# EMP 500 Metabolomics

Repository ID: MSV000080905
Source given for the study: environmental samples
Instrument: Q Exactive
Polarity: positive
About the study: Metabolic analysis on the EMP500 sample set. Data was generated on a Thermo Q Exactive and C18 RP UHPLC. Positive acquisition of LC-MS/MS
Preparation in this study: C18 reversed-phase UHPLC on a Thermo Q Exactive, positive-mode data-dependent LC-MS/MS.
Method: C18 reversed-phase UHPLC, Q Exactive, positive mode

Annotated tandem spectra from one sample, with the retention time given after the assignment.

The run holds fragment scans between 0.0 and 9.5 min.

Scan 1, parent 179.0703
strong (>30%): 147.0441 [C9H7O2+ (loss of CH4O)] 73.0287 [C3H5O2+] 179.0714 [C10H11O3+ precursor] 161.0598 [C10H9O2+ (loss of H2O)] 119.0492 [C8H7O+ (loss of C2H4O2)] 137.0964 91.0544 [C7H7+ (loss of C3H4O3)] 56.9653 121.0650 [C8H9O+ (loss of C2H2O2)] 133.1009 123.0804 [C8H11O+ (loss of C2O2)] 155.9752 161.0962
medium (5-30%): 163.1076 119.0854 95.0854 [C7H11+ (loss of C3O3)] 95.0492 [C6H7O+ (loss of C4H4O2)] 133.0650 [C9H9O+ (loss of CH2O2)] 105.0700 [C8H9+ (loss of C2H2O3)] 93.0700 [C7H9+ (loss of C3H2O3)] 109.1014 107.0856 [C8H11+ (loss of C2O3)] 55.0184 [C3H3O+] 97.9917 121.1014 58.0656 67.0546 [C5H7+] 123.1166
Result: Composition C10H11O3+; not identified further. Estimated probability 1.00. Retention time: 2.3 min.

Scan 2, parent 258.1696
strong (>30%): 258.1700 [C13H24NO4+ precursor] 58.0656 [C3H8N+]
medium (5-30%): 123.1169 [C9H15+] 158.1185 84.9599 216.0543 89.0598 [C4H9O2+]
weak (<5%): 101.0596 [C5H9O2+] 118.0866 140.1436 [C9H18N+] 84.0807 [C5H10N+] 81.0700 [C6H9+] 140.0685 217.0812 165.8885
Result: Level 3: related to the [M+H]+ ion of 2,2,6,6-Tetramethyl-4-piperidinyl methacrylate, C=C(C)C(=O)OC1CC(C)(C)NC(C)(C)C1, with +O2 (+31.9898 Da). So [M+H]+ of C13H23NO4. The link is tentative. Retention time: 1.0 min.

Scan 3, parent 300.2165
strong (>30%): 86.0966 [C5H12N+] 300.2166 [C16H30NO4+ precursor]
medium (5-30%): 123.1169 [C9H15+] 81.0701 [C6H9+]
weak (<5%): 112.1121 [C7H14N+] 115.0391 [C5H7O3+]
Result: Composition C16H30NO4+; not identified further. Estimated probability 1.00. Retention time: 1.8 min.

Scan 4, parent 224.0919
strong (>30%): 121.0648 [C8H9O+]
medium (5-30%): 224.0914 [C11H14NO4+ precursor] 83.0494 [C5H7O+] 113.9637 155.9747 159.9693 200.9725 141.9588 163.1116 177.9569 93.0702 [C7H9+] 73.0286 [C3H5O2+] 164.0703 [C9H10NO2+ (loss of C2H4O2)] 167.0702 [C9H11O3+ (loss of C2H3NO)]
weak (<5%): 123.0805 147.0805 131.9742 95.0490 125.0601 174.9933 107.0856
Result: Composition C11H14NO4+; not identified further. Estimated probability 0.98. Retention time: 1.9 min.

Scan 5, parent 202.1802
strong (>30%): 149.1328 [C11H17+ (loss of 2 H2O + NH3)] 83.0857 [C6H11+] 167.1433 [C11H19O+ (loss of H2O + NH3)] 69.0703 [C5H9+] 202.1804 [C11H24NO2+ precursor] 107.0855 [C8H11+ (loss of C3H13NO2)]
medium (5-30%): 93.0700 [C7H9+] 111.0441 97.0651 [C6H9O+] 81.0701 [C6H9+] 184.1698 [C11H22NO+ (loss of H2O)] 55.0548 [C4H7+] 97.1012 [C7H13+] 95.0857 [C7H11+] 109.1015 [C8H13+ (loss of C3H11NO2)] 121.1011 [C9H13+ (loss of C2H11NO2)] 111.0804 [C7H11O+ (loss of C4H13NO)] 123.1170 [C9H15+ (loss of C2H9NO2)] 102.0916 [C5H12NO+] 83.0493 [C5H7O+] 132.9696 67.0546 [C5H7+] 128.9509 62.0606 [C2H8NO+] 145.1017 57.0705 [C4H9+] 82.9451 83.0217
Result: Composition C11H24NO2+; not identified further. Estimated probability 1.00. Retention time: 2.6 min.

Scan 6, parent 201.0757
strong (>30%): 127.0390 [C6H7O3+ (loss of C3H6O2)]
medium (5-30%): 183.0655 [C9H11O4+ (loss of H2O)] 128.9509 146.9613 67.0181 [C4H3O+] 131.9746 141.0552 [C7H9O3+ (loss of C2H4O2)] 102.0918 97.0654 [C6H9O+] 123.0807 [C8H11O+ (loss of CH2O4)] 201.0747 [C9H13O5+ precursor] 111.0446 [C6H7O2+ (loss of C3H6O3)] 158.9622 177.9570 55.9351 95.0859 [C7H11+] 113.9640 100.0395
weak (<5%): 135.9456 88.9688 155.0341 155.9751 159.9692 113.0240 147.9629 129.9532 81.0704 165.0916
Result: Composition C9H13O5+; not identified further. Estimated probability 0.97. Retention time: 1.6 min.

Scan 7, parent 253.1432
strong (>30%): 193.1225 [C12H17O2+ (loss of C2H4O2)] 253.1432 [C14H21O4+ precursor]
medium (5-30%): 231.0904 229.0744 175.1118 [C12H15O+ (loss of C2H6O3)] 207.0291 168.1105 161.0965 [C11H13O+ (loss of C3H8O3)] 247.0851 123.0805 [C8H11O+] 107.0855 [C8H11+] 123.0419 93.0700 [C7H9+]
weak (<5%): 195.1009 [C11H15O3+ (loss of C3H6O)] 249.1003 133.1012 121.1013 213.0802 235.1337 87.0442 230.0785 194.1259 167.1067 137.0592 217.1240 105.0702 109.1012 147.1169
Result: Composition C14H21O4+; not identified further. Estimated probability 0.95. Retention time: 2.4 min.

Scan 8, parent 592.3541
strong (>30%): 73.0287 [C3H5O2+] 89.0598 [C4H9O2+] 133.0860 [C6H13O3+]
medium (5-30%): 177.1121 [C8H17O4+] 87.0442 [C4H7O2+] 205.1073 [C9H17O5+]
weak (<5%): 117.0546 [C5H9O3+] 131.0704 59.0496 117.0910 103.0392
Result: Ion C25H54NO14+, likely [M+NH4]+ of C25H50O14; structure open. Likely class: Carboxylic acids and derivatives. Estimated probability 0.98. Retention time: 2.3 min.
Candidates for C25H50O14 [M+NH4]+, with the chance of each: O=COCCOCCOCCOCCOCCOCCOCCOCCOCCOCCOCCOCCO (in silico) (19%); COC(=O)COCCOCCOCCOCCOCCOCCOCCOCCOCCOCCOCCO (5%); O=C(O)CCOCCOCCOCCOCCOCCOCCOCCOCCOCCOCCOCCO (4%); other (72%)

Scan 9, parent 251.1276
strong (>30%): 251.1277 [C14H19O4+ precursor] 195.0653 [C10H11O4+ (loss of C4H8)]
medium (5-30%): 233.1173 [C14H17O3+ (loss of H2O)] 177.0547 [C10H9O3+ (loss of C4H10O)] 149.0599 [C9H9O2+] 145.1013 [C11H13+] 173.0964 [C12H13O+ (loss of C2H6O3)] 191.1066 [C12H15O2+ (loss of C2H4O2)] 153.0548 [C8H9O3+ (loss of C6H10O)] 187.1119 [C13H15O+ (loss of CH2O2 + H2O)] 121.0648 [C8H9O+] 57.0704 [C4H9+] 205.1226 [C13H17O2+ (loss of CH2O2)] 99.0077 [C4H3O3+]
weak (<5%): 165.0549 [C9H9O3+ (loss of C5H10O)] 215.1069 [C14H15O2+ (loss of 2 H2O)] 81.0700 [C6H9+] 167.0703 [C9H11O3+ (loss of C5H8O)] 97.0647 [C6H9O+] 159.1172 [C12H15+ (loss of C2H4O4)] 119.0856 [C9H11+] 121.1013 [C9H13+] 93.0700 [C7H9+] 107.0490 [C7H7O+] 85.0285 [C4H5O2+] 123.0441 [C7H7O2+] 163.1120 [C11H15O+ (loss of C3H4O3)] 59.0497 [C3H7O+]
Result: Ion C14H19O4+, likely [M+H]+ of C14H18O4; structure open. Estimated probability 0.92. Retention time: 2.3 min.

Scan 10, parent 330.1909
strong (>30%): 330.1908 [C16H28NO6+ precursor] 198.1493 [C11H20NO2+] 100.0758 [C5H10NO+] 123.1169 [C9H15+] 116.0707 [C5H10NO2+]
medium (5-30%): 81.0701 [C6H9+] 56.0501 [C3H6N+] 116.1069 [C6H14NO+] 86.0969 [C5H12N+] 72.0813 [C4H10N+] 99.0442 [C5H7O2+] 127.0761 [C7H11O2+] 249.1503 98.0605 [C5H8NO+] 95.0855 [C7H11+] 102.0915 [C5H12NO+] 107.0857 [C8H11+] 183.1019 [C10H15O3+]
weak (<5%): 138.0636 142.0872 [C7H12NO2+] 74.0604 [C3H8NO+] 86.0600 [C4H8NO+] 115.0395 [C5H7O3+] 76.0399 [C2H6NO2+] 84.9500 97.0647 [C6H9O+] 121.1019 [C9H13+] 123.9903
Result: Composition C16H28NO6+; not identified further. Estimated probability 0.91. Retention time: 2.1 min.

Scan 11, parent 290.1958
strong (>30%): 195.1017 [C11H15O3+ (loss of C3H13NO2)] 227.1281 [C12H19O4+ (loss of C2H9NO)] 169.0862
medium (5-30%): 185.1174 [C10H17O3+] 111.0806 [C7H11O+] 153.0912 [C9H13O2+] 107.0855 [C8H11+] 95.0857 [C7H11+] 121.1016 [C9H13+] 81.0701 [C6H9+] 109.1014 [C8H13+] 228.1315 109.0649 [C7H9O+] 209.1169 [C12H17O3+ (loss of C2H11NO2)]
weak (<5%): 95.0492 [C6H7O+] 93.0701 [C7H9+] 196.1052 167.1067 123.0805 170.0891 123.1166 125.0962 67.0545 135.1166 151.0749
Result: Ion C14H28NO5+, likely [M+NH4]+ of C14H24O5; structure open. Estimated probability 0.97. Retention time: 2.5 min.

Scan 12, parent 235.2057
strong (>30%): 235.2056 [C16H27O+ precursor] 217.1954 [C16H25+ (loss of H2O)] 179.0708 95.0855 [C7H11+] 217.1229 81.0701 [C6H9+] 109.1014 [C8H13+] 107.0857 [C8H11+] 121.1012 [C9H13+] 159.1167 133.0651
medium (5-30%): 189.1284 57.0704 [C4H9+] 105.0699 [C8H9+] 85.0650 [C5H9O+] 123.1169 [C9H15+] 135.1174 [C10H15+] 179.1069 161.1330 [C12H17+ (loss of C4H10O)] 93.0701 [C7H9+] 119.0858 [C9H11+] 147.1172 [C11H15+ (loss of C5H12O)] 69.0703 [C5H9+] 157.1017 123.0803 [C8H11O+] 151.0758 143.0862 217.1584
Result: Composition C16H27O+; not identified further. Estimated probability 0.99. Retention time: 2.5 min.

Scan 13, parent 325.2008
strong (>30%): 97.0649 [C6H9O+]
medium (5-30%): 289.1795 [C18H25O3+ (loss of 2 H2O)] 223.1332 [C13H19O3+] 307.1897 [C18H27O4+ (loss of H2O)] 55.0183 [C3H3O+] 271.1690 [C18H23O2+ (loss of 3 H2O)] 149.0962 [C10H13O+] 109.0649 [C7H9O+]
weak (<5%): 205.1224 98.0682 290.1822 131.0854 85.0649 325.1995 [C18H29O5+ precursor] 177.0916
Result: Composition C18H29O5+; not identified further. Estimated probability 0.96. Retention time: 2.6 min.

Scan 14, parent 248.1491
strong (>30%): 155.0704 [C8H11O3+ (loss of C3H11NO2)] 213.1122 [C11H17O4+ (loss of H2O + NH3)]
medium (5-30%): 109.0649 [C7H9O+] 163.0755 [C10H11O2+ (loss of CH11NO3)] 153.0911 [C9H13O2+ (loss of C2H9NO3)] 171.1017 [C9H15O3+ (loss of C2H7NO2)] 111.0805 [C7H11O+] 195.1018 [C11H15O3+ (loss of 2 H2O + NH3)] 127.0754 [C7H11O2+] 93.0699 [C7H9+]
weak (<5%): 125.0963 [C8H13O+] 135.0804 107.0856 156.0739 139.0757
Result: Ion C11H22NO5+, likely [M+NH4]+ of C11H18O5; structure open. Estimated probability 0.99. Retention time: 2.1 min.

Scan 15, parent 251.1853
strong (>30%): 59.0496 [C3H7O+]
medium (5-30%): 117.0911 [C6H13O2+] 210.0220 57.0340 [C3H5O+] 105.0007 133.0320 73.0287 [C3H5O2+]
weak (<5%): 101.0593 84.9598 121.0647 93.0701
Result: Ion C12H27O5+, likely [M+H]+ of C12H26O5; structure open. Likely class: Organooxygen compounds. Estimated probability 0.95. Retention time: 2.2 min.
Candidates for C12H26O5 [M+H]+, with the chance of each: Tetrapropylene glycol, CC(O)COC(C)COC(C)COC(C)CO (48%); CC(O)COCC(C)OC(C)COCC(C)O (5%); 1-[2-[2-(2-hydroxypropoxy)propoxy]propoxy]propan-2-ol, CC(O)COCC(C)OCC(C)OCC(C)O (4%); CC(O)COC(C)COCC(C)OCC(C)O (4%); other (39%)

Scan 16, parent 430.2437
strong (>30%): 216.1234 [C10H18NO4+]
medium (5-30%): 430.2440 [C21H36NO8+ precursor] 159.0654 [C7H11O4+] 123.1169 [C9H15+] 115.0391 [C5H7O3+] 81.0701 [C6H9+] 102.0914 [C5H12NO+] 84.0809 [C5H10N+]
weak (<5%): 99.0441 [C5H7O2+] 176.0920 [C7H14NO4+] 217.1267 242.1387 89.0598
Result: Composition C21H36NO8+; not identified further. Likely class: Carboxylic acids and derivatives. Estimated probability 0.99. Retention time: 2.2 min.

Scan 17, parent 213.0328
strong (>30%): 213.0330 [C8H9N2O3S+ precursor]
medium (5-30%): 131.0603 [C8H7N2+ (loss of H2O3S)] 147.0554 [C8H7N2O+ (loss of H2O2S)] 92.0496 [C6H6N+] 149.0710 [C8H9N2O+ (loss of O2S)] 88.0759
weak (<5%): 149.9406 84.9597 104.0495 [C7H6N+] 139.0389 [C7H7O3+ (loss of CH2N2S)] 107.0854 65.0389 [C5H5+] 195.1018 131.9293 93.0699 [C7H9+] 151.0324 [C7H7N2S+ (loss of CH2O3)] 97.0646 [C6H9O+] 86.0967 177.0908 196.0237 82.9452 56.9653 95.0495 [C6H7O+] 195.1484 149.0962 153.0548 [C8H9O3+ (loss of N2S)] 121.1008 70.0655
Result: Ion C8H9N2O3S+, likely [M+H]+ of C8H8N2O3S; structure open. Estimated probability 0.95. Retention time: 1.5 min.

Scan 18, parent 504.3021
strong (>30%): 73.0287 [C3H5O2+] 89.0598 [C4H9O2+] 133.0860 [C6H13O3+]
medium (5-30%): 177.1124 [C8H17O4+] 205.1074 [C9H17O5+] 459.2801
weak (<5%): 87.0441 [C4H7O2+] 117.0547 [C5H9O3+] 487.2769 [C21H43O12+ (loss of NH3)] 161.0814 [C7H13O4+] 131.0705 [C6H11O3+] 221.1392 [C10H21O5+]
Result: Level 3: related to the [M+NH4]+ ion of undecaethylene glycol, OCCOCCOCCOCCOCCOCCOCCOCCOCCOCCOCCO, with -CH4 (-16.0313 Da). Likely C21H42O12, observed as [M+NH4]+. The formula is firmer than the structure. Retention time: 2.2 min.

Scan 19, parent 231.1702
strong (>30%): 72.0811 [C4H10N+] 132.1020 [C6H14NO2+ (loss of C5H9NO)]
medium (5-30%): 115.0753 [C6H11O2+] 86.0963 [C5H12N+] 84.9596 208.9543
weak (<5%): 55.0546 [C4H7+] 101.0599 [C5H9O2+] 213.0322 186.1485 139.0754 102.9698 111.0438 97.0650 121.1010 137.0954 118.0860 218.2228 95.0853 216.7931 80.9321
Result: Ion C11H23N2O3+, likely [M+H]+ of C11H22N2O3; structure open. Likely class: Carboxylic acids and derivatives. Estimated probability 0.94. Retention time: 1.6 min.
Candidates for C11H22N2O3 [M+H]+, with the chance of each: Valylleucine, CC(C)CC(NC(=O)C(N)C(C)C)C(=O)O (8%); ValylIsoleucine, CCC(C)C(NC(=O)C(N)C(C)C)C(=O)O (5%); other (87%)
